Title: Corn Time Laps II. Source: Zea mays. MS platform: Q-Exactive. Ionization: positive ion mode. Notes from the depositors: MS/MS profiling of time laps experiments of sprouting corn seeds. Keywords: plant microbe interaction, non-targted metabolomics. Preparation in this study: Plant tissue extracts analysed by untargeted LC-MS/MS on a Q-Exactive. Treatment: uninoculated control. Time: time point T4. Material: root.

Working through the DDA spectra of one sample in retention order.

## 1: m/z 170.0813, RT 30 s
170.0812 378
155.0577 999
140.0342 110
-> Likely formula C8H11NO3 ([M+H]+, ion C8H12NO3+). (p = 0.97).
Annotated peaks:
- 140.0342 = C6H6NO3+
- 155.0577 = C7H9NO3+•
- 170.0812 = precursor

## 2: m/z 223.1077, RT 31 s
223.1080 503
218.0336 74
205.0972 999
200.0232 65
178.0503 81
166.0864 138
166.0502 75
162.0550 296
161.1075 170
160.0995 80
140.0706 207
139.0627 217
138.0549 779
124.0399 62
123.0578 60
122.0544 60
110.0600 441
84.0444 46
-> Likely formula C11H14N2O3 ([M+H]+, ion C11H15N2O3+). (p = 0.84).
Annotated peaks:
- 84.0444 = C4H6NO+
- 110.0600 = C6H8NO+
- 124.0399 = C6H6NO2+
- 138.0549 = C7H8NO2+
- 139.0627 = C7H9NO2+•
- 140.0706 = C7H10NO2+
- 161.1075 = C10H13N2+
- 162.0550 = C9H8NO2+
- 166.0502 = C8H8NO3+
- 166.0864 = C9H12NO2+
- 178.0503 = C9H8NO3+
- 205.0972 = C11H13N2O2+
- 223.1080 = precursor

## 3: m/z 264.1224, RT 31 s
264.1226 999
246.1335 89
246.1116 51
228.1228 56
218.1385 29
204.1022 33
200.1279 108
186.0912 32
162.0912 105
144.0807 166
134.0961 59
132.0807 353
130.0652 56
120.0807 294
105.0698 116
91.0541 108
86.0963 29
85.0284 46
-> Ion formula C14H18NO4+; adduct and structure open. (p = 0.99).
Annotated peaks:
- 85.0284 = C4H5O2+
- 86.0963 = C5H12N+
- 91.0541 = C7H7+
- 105.0698 = C8H9+
- 120.0807 = C8H10N+
- 130.0652 = C9H8N+
- 132.0807 = C9H10N+
- 134.0961 = C9H12N+
- 144.0807 = C10H10N+
- 162.0912 = C10H12NO+
- 186.0912 = C12H12NO+
- 204.1022 = C12H14NO2+
- 246.1116 = C14H16NO3+
- 264.1226 = precursor

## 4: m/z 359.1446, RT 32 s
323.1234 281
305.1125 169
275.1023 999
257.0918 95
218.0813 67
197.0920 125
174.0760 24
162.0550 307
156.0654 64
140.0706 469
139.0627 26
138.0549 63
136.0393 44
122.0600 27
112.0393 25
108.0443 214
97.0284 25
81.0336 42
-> Likely formula C15H22N2O8 ([M+H]+, ion C15H23N2O8+). (p = 0.97).
Annotated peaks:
- 81.0336 = C5H5O+
- 108.0443 = C6H6NO+
- 136.0393 = C7H6NO2+
- 138.0549 = C7H8NO2+
- 140.0706 = C7H10NO2+
- 156.0654 = C7H10NO3+
- 162.0550 = C9H8NO2+
- 197.0920 = C9H13N2O3+
- 218.0813 = C12H12NO3+
- 257.0918 = C14H13N2O3+
- 275.1023 = C14H15N2O4+
- 305.1125 = C15H17N2O5+
- 323.1234 = C15H19N2O6+

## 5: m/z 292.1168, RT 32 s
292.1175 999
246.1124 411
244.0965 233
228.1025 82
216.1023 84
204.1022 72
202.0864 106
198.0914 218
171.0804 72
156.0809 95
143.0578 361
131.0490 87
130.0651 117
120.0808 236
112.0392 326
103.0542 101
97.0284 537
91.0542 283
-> Tentative composition C15H18NO5+. (p = 0.77).
Annotated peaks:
- 91.0542 = C7H7+
- 97.0284 = C5H5O2+
- 103.0542 = C8H7+
- 112.0392 = C5H6NO2+
- 120.0808 = C8H10N+
- 130.0651 = C9H8N+
- 131.0490 = C9H7O+
- 156.0809 = C11H10N+
- 171.0804 = C12H11O+
- 198.0914 = C13H12NO+
- 202.0864 = C12H12NO2+
- 204.1022 = C12H14NO2+
- 216.1023 = C13H14NO2+
- 228.1025 = C14H14NO2+
- 244.0965 = C14H14NO3+
- 246.1124 = C14H16NO3+
- 292.1175 = precursor

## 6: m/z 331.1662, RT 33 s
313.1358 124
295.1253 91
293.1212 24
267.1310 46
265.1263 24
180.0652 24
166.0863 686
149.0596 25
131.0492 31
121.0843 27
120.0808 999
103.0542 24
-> Ion formula C18H23N2O4+; adduct and structure open. (p = 1.00).
Annotated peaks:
- 120.0808 = C8H10N+
- 166.0863 = C9H12NO2+

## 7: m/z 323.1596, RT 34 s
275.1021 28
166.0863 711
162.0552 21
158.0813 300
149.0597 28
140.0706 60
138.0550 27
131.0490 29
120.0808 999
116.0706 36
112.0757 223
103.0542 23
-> Likely formula C16H22N2O5 ([M+H]+, ion C16H23N2O5+). (p = 0.95).
Annotated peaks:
- 112.0757 = C6H10NO+
- 120.0808 = C8H10N+
- 140.0706 = C7H10NO2+
- 158.0813 = C7H12NO3+
- 166.0863 = C9H12NO2+

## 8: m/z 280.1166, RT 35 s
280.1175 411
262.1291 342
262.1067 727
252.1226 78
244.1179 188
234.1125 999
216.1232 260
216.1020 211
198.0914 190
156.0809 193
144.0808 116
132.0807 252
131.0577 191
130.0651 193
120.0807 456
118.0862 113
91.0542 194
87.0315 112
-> Ion formula C14H18NO5+; adduct and structure open. (p = 0.99).
Annotated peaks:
- 91.0542 = C7H7+
- 118.0862 = C5H12NO2+
- 120.0807 = C8H10N+
- 130.0651 = C9H8N+
- 132.0807 = C9H10N+
- 144.0808 = C10H10N+
- 156.0809 = C11H10N+
- 198.0914 = C13H12NO+
- 216.1020 = C13H14NO2+
- 234.1125 = C13H16NO3+
- 252.1226 = C13H18NO4+
- 262.1067 = C14H16NO4+
- 280.1175 = precursor
Structure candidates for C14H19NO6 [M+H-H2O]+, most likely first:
- O=C(O)C(Cc1ccccc1)NCC(=O)C(O)C(O)CO (27%)
- O=C(O)C(Cc1ccccc1)NCC1(O)OCC(O)C1O (11%)
- other (62%)

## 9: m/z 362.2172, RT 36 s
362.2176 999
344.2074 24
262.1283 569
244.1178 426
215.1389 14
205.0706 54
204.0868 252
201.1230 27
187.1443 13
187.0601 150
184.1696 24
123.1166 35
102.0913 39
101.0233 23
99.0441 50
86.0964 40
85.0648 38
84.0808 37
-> Likely formula C17H31NO7 ([M+H]+, ion C17H32NO7+). (p = 0.83).
Annotated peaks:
- 84.0808 = C5H10N+
- 85.0648 = C5H9O+
- 86.0964 = C5H12N+
- 99.0441 = C5H7O2+
- 101.0233 = C4H5O3+
- 102.0913 = C5H12NO+
- 123.1166 = C9H15+
- 184.1696 = C11H22NO+
- 187.0601 = C8H11O5+
- 204.0868 = C8H14NO5+
- 205.0706 = C8H13O6+
- 244.1178 = C11H18NO5+
- 262.1283 = C11H20NO6+
- 344.2074 = C17H30NO6+
- 362.2176 = precursor

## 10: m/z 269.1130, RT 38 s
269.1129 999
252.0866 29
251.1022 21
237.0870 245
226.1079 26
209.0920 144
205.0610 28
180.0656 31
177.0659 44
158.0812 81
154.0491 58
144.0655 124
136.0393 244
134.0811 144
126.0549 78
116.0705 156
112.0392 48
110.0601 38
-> Likely formula C12H16N2O5 ([M+H]+, ion C12H17N2O5+). (p = 0.85).
Annotated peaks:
- 110.0601 = C6H8NO+
- 112.0392 = C5H6NO2+
- 116.0705 = C5H10NO2+
- 126.0549 = C6H8NO2+
- 134.0811 = C5H12NO3+
- 136.0393 = C7H6NO2+
- 144.0655 = C6H10NO3+
- 154.0491 = C7H8NO3+
- 158.0812 = C7H12NO3+
- 177.0659 = C9H9N2O2+
- 180.0656 = C9H10NO3+
- 205.0610 = C10H9N2O3+
- 209.0920 = C10H13N2O3+
- 226.1079 = C11H16NO4+
- 237.0870 = C11H13N2O4+
- 251.1022 = C12H15N2O4+
- 252.0866 = C12H14NO5+
- 269.1129 = precursor

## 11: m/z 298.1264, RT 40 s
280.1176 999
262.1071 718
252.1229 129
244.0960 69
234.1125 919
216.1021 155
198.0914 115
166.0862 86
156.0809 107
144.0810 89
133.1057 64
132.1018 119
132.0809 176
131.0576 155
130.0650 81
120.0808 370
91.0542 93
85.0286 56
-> Likely formula C14H19NO6 ([M+H]+, ion C14H20NO6+). (p = 0.98).
Annotated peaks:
- 85.0286 = C4H5O2+
- 91.0542 = C7H7+
- 120.0808 = C8H10N+
- 130.0650 = C9H8N+
- 132.0809 = C9H10N+
- 132.1018 = C6H14NO2+
- 144.0810 = C10H10N+
- 156.0809 = C11H10N+
- 166.0862 = C9H12NO2+
- 198.0914 = C13H12NO+
- 216.1021 = C13H14NO2+
- 234.1125 = C13H16NO3+
- 244.0960 = C14H14NO3+
- 252.1229 = C13H18NO4+
- 262.1071 = C14H16NO4+
- 280.1176 = C14H18NO5+
Structure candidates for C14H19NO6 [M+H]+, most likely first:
- O=C(O)C(Cc1ccccc1)NCC1(O)OCC(O)C1O (24%)
- O=C(O)C(Cc1ccccc1)NCC(=O)C(O)C(O)CO (19%)
- other (57%)

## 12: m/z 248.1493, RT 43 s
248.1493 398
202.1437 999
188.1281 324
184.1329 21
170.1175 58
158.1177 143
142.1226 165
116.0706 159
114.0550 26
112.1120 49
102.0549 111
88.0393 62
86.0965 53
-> Likely formula C11H21NO5 ([M+H]+, ion C11H22NO5+). Likely class: Carboxylic acids and derivatives. (p = 0.99).
Annotated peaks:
- 86.0965 = C5H12N+
- 88.0393 = C3H6NO2+
- 102.0549 = C4H8NO2+
- 112.1120 = C7H14N+
- 116.0706 = C5H10NO2+
- 142.1226 = C8H16NO+
- 158.1177 = C8H16NO2+
- 170.1175 = C9H16NO2+
- 188.1281 = C9H18NO3+
- 202.1437 = C10H20NO3+
- 248.1493 = precursor

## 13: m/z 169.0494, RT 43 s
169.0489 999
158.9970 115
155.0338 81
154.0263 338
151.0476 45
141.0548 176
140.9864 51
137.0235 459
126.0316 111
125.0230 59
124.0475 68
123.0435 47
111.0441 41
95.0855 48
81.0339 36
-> Ion formula C8H9O4+; adduct and structure open. (p = 1.00).
Annotated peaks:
- 81.0339 = C5H5O+
- 111.0441 = C6H7O2+
- 123.0435 = C7H7O2+
- 125.0230 = C6H5O3+
- 126.0316 = C6H6O3+•
- 137.0235 = C7H5O3+
- 141.0548 = C7H9O3+
- 154.0263 = C7H6O4+•
- 155.0338 = C7H7O4+
- 169.0489 = precursor

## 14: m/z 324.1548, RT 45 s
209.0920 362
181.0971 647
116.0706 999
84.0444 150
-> Likely formula C15H21N3O5 ([M+H]+, ion C15H22N3O5+). (p = 0.86).
Annotated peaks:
- 84.0444 = C4H6NO+
- 116.0706 = C5H10NO2+
- 181.0971 = C9H13N2O2+
- 209.0920 = C10H13N2O3+
Structure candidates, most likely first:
- O=C1CCC(C(=O)N2CCCC2C(=O)N2CCCC2C(=O)O)N1 as [M+H]+ (in silico) (16%)
- Glu-Pro-Pro, NC(CCC(=O)O)C(=O)N1CCCC1C(=O)N1CCCC1C(=O)O as [M+H-H2O]+ (4%)
- other (80%)

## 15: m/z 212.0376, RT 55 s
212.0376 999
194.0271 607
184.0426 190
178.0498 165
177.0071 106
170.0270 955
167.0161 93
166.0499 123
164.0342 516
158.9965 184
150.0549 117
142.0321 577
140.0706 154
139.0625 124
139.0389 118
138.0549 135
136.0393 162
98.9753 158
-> Likely formula C9H9NO3S ([M+H]+, ion C9H10NO3S+). (p = 0.97).
Annotated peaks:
- 136.0393 = C7H6NO2+
- 138.0549 = C7H8NO2+
- 139.0389 = C7H7O3+
- 139.0625 = C7H9NO2+•
- 140.0706 = C7H10NO2+
- 142.0321 = C6H8NOS+
- 150.0549 = C8H8NO2+
- 164.0342 = C8H6NO3+
- 166.0499 = C8H8NO3+
- 167.0161 = C8H7O2S+
- 170.0270 = C7H8NO2S+
- 178.0498 = C9H8NO3+
- 184.0426 = C8H10NO2S+
- 194.0271 = C9H8NO2S+
- 212.0376 = precursor

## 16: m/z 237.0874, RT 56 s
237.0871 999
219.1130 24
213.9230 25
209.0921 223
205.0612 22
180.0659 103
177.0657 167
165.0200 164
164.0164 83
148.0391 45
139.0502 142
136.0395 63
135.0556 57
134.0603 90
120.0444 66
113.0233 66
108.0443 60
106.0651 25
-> Tentative composition C11H13N2O4+. (p = 0.82).
Annotated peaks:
- 106.0651 = C7H8N+
- 108.0443 = C6H6NO+
- 113.0233 = C5H5O3+
- 120.0444 = C7H6NO+
- 134.0603 = C8H8NO+
- 135.0556 = C7H7N2O+
- 136.0395 = C7H6NO2+
- 139.0502 = C6H7N2O2+
- 148.0391 = C8H6NO2+
- 177.0657 = C9H9N2O2+
- 180.0659 = C9H10NO3+
- 205.0612 = C10H9N2O3+
- 209.0921 = C10H13N2O3+
- 237.0871 = precursor

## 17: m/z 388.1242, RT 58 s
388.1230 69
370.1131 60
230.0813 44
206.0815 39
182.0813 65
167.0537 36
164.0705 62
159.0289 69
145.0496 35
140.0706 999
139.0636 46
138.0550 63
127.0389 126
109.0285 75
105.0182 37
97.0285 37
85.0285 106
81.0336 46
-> Ion formula C16H22NO10+; adduct and structure open. (p = 0.99).
Annotated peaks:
- 81.0336 = C5H5O+
- 85.0285 = C4H5O2+
- 109.0285 = C6H5O2+
- 127.0389 = C6H7O3+
- 138.0550 = C7H8NO2+
- 140.0706 = C7H10NO2+
- 159.0289 = C6H7O5+
- 164.0705 = C9H10NO2+
- 182.0813 = C9H12NO3+
- 230.0813 = C13H12NO3+
- 370.1131 = C16H20NO9+
- 388.1230 = precursor

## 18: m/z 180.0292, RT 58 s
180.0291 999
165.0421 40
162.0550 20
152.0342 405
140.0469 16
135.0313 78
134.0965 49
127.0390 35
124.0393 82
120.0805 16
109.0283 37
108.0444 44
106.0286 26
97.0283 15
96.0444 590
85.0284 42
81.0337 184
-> Ion formula C8H6NO4+; adduct and structure open. (p = 0.99).
Annotated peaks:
- 81.0337 = C5H5O+
- 96.0444 = C5H6NO+
- 106.0286 = C6H4NO+
- 108.0444 = C6H6NO+
- 109.0283 = C6H5O2+
- 124.0393 = C6H6NO2+
- 135.0313 = C7H5NO2+•
- 152.0342 = C7H6NO3+
- 180.0291 = precursor

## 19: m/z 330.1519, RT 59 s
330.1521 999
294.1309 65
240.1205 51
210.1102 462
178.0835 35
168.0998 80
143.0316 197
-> Likely formula C13H25NO7 ([M+Na]+, ion C13H25NNaO7+). (p = 0.98).
Annotated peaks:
- 143.0316 = C4H8NaO4+
- 168.0998 = C7H15NNaO2+
- 178.0835 = C8H13NNaO2+
- 210.1102 = C9H17NNaO3+
- 240.1205 = C10H19NNaO4+
- 330.1521 = precursor

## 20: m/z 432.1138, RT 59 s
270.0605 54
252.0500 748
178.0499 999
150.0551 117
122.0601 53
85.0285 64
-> Ion formula C17H22NO12+; adduct and structure open. (p = 0.92).
Annotated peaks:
- 85.0285 = C4H5O2+
- 122.0601 = C7H8NO+
- 150.0551 = C8H8NO2+
- 178.0499 = C9H8NO3+
- 252.0500 = C11H10NO6+
- 270.0605 = C11H12NO7+
